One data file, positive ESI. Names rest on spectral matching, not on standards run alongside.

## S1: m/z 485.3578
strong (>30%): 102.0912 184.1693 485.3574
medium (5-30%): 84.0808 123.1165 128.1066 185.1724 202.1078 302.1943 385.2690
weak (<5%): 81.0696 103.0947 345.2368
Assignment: Likely formula C26H48N2O6 ([M+H]+, ion C26H49N2O6+). Elutes at 0.7 min.
Chance of each structure for C26H48N2O6 [M+H]+: 0.49 CC1(C)CC(OC(=O)CCC(=O)OC2CC(C)(C)N(CCO)C(C)(C)C2)CC(C)(C)N1CCO; 0.05 CCON1C(C)(C)CC(OC(=O)CCC(=O)OC2CC(C)(C)N(OCC)C(C)(C)C2)CC1(C)C; 0.46 other

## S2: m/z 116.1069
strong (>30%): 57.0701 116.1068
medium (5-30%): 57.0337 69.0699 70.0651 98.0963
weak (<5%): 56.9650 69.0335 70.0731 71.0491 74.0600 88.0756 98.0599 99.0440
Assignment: Assigned ions: 70.0651 C4H8N+, 57.0701 C4H9+, 57.0337 C3H5O+. The ion is C6H14NO+. Elutes at 0.7 min.

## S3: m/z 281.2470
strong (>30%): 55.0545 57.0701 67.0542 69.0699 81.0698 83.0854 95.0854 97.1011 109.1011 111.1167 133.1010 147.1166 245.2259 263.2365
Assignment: Main product ions: 97.1011 C7H13+, 95.0854 C7H11+, 83.0854 C6H11+, 69.0699 C5H9+. The ion is C18H33O2+. Elutes at 0.9 min.

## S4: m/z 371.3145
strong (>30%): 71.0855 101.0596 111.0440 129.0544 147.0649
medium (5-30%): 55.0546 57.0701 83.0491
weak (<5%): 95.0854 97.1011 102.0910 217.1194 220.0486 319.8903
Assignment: Fragments: 147.0649 C6H11O4+, 129.0544 C6H9O3+, 111.0440 C6H7O2+. Putatively Di(2-ethylhexyl) adipate (C22H42O4, [M+H]+): CCCCC(CC)COC(=O)CCCCC(=O)OCC(CC)CCCC. Elutes at 0.7 min.

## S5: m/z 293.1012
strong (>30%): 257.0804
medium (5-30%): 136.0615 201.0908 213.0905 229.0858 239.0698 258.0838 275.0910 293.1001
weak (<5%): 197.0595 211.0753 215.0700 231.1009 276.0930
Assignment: Main product ions: 275.0910 C15H15O5+, 257.0804 C15H13O4+, 239.0698 C15H11O3+, 229.0858 C14H13O3+, 213.0905 C14H13O2+, 201.0908 C13H13O2+. Formula C15H16O6, ion [M+H]+. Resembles Altenuene (C1(O)C=C2c3cc(OC)cc(O)c3C(=O)OC2(C)CC1O) but not peak for peak; possibly an isomer. Elutes at 0.7 min.

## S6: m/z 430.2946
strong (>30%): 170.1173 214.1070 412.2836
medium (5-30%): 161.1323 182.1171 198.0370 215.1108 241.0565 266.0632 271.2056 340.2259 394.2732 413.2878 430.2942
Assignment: Neutral losses: H2O (water) to 412.2836. Level 3: C26H39NO4 | [M+H]+ | CCC(C)c1c(O)c(C(=O)C2C3C(C)CC(C)CC3C=CC2C2(C)OC2C)c(O)n1C or isomer. Elutes at 0.7 min.

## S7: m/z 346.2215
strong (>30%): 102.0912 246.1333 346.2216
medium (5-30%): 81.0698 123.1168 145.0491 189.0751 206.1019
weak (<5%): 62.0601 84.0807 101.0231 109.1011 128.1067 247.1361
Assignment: Peaks explained: 246.1333 C11H20NO5+, 102.0912 C5H12NO+. Likely formula C17H31NO6 ([M+H]+, ion C17H32NO6+). Elutes at 0.7 min.
Chance of each structure for C17H31NO6 [M+H]+: 0.16 CC1(C)CC(O)CC(C)(C)N1CCOC(=O)CCC(=O)OCCO (in silico); 0.03 COC(=O)CC(OCCN1C(C)(C)CC(O)CC1(C)C)C(=O)OC; 0.81 other

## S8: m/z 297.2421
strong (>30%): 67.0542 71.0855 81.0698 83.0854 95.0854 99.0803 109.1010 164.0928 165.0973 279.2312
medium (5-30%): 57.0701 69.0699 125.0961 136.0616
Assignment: Assigned ions: 279.2312 C18H31O2+, 81.0698 C6H9+. The ion is C18H33O3+. Elutes at 0.8 min.

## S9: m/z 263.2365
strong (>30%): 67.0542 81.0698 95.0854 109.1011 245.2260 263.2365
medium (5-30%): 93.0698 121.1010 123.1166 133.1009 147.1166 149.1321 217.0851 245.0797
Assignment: Fragments: 245.2260 C18H29+, 133.1009 C10H13+, 109.1011 C8H13+, 95.0854 C7H11+, 81.0698 C6H9+, 67.0542 C5H7+. The ion is C18H31O+. Elutes at 0.8 min.

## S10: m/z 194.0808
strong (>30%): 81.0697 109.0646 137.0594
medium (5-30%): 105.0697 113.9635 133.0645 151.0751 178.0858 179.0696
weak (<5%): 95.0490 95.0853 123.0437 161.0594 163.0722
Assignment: Main product ions: 137.0594 C8H9O2+, 109.0646 C7H9O+. The ion is C10H12NO3+. Elutes at 0.9 min.

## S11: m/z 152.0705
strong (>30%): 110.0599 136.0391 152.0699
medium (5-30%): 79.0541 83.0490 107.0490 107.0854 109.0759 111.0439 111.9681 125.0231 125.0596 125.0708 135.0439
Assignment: Fragment formulas: 136.0391 C7H6NO2+, 135.0439 C8H7O2+, 111.0439 C6H7O2+, 110.0599 C6H8NO+, 107.0490 C7H7O+, 79.0541 C6H7+. The ion is C8H10NO2+. Elutes at 0.7 min.

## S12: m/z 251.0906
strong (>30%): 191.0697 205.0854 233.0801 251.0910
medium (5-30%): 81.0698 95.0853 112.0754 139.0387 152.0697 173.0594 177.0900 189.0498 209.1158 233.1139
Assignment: Main product ions: 233.0801 C13H13O4+, 205.0854 C12H13O3+, 191.0697 C11H11O3+. Best formula C13H14O5 as [M+H]+; not identified further. Elutes at 0.8 min.

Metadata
Sample origin: Alternaria
Acquired on: Q Exactive
Extract: ethyl acetate
Time: 3 weeks
Material: fungal culture extract
Method: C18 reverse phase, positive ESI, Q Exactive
Study: Chemical and Genetic Fungal Diversity
Tags: LCMS, ALTERNARIA
